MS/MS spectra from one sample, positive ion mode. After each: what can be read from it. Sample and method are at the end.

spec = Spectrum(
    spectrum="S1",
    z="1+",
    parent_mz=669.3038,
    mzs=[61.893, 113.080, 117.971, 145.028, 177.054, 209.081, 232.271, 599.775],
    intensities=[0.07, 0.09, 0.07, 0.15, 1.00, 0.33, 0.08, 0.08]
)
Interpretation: Unknown. Observed at 213 s.

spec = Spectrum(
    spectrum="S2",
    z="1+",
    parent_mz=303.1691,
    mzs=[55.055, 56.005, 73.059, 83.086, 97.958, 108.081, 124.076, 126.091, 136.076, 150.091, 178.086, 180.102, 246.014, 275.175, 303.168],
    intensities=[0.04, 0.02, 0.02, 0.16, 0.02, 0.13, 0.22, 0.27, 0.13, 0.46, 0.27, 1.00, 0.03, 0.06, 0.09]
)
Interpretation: Composition C17H23N2O3+; not identified further. (p = 0.98). Observed at 219 s.

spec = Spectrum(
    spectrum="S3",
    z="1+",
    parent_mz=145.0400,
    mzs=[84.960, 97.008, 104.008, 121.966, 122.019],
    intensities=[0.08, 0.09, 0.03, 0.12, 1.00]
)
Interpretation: No annotation. Observed at 208 s.

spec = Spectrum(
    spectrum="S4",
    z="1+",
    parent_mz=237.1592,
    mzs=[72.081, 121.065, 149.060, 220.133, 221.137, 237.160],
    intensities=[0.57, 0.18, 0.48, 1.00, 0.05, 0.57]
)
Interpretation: Composition C13H21N2O2+; not identified further. Class: Benzene and substituted derivatives. (p = 1.00). Observed at 210 s.

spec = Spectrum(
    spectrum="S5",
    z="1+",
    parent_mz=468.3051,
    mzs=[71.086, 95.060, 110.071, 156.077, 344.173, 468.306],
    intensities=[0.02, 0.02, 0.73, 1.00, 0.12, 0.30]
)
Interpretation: C24H42N3O6+; most likely C24H41N3O6 as [M+H]+. No structure assigned. Class: Carboxylic acids and derivatives. (p = 0.96). Observed at 213 s.

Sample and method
Sample origin: Mus musculus
Acquired on: Q Exactive
Study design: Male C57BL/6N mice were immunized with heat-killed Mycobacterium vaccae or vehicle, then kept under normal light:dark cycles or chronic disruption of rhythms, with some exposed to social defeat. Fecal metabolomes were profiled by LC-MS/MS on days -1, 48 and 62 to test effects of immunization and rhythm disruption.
Run details: latitude and longitude as deposited: 40.10 N, 107.25 W; treatment: vehicle (borate-buffered saline); setting: chronic disruption of rhythms; strain: C57BL/6N; method: C18 reverse phase, positive mode, Q Exactive; time: day -1; material: feces; social defeat: SHC
Title: ONR Primary - Stool
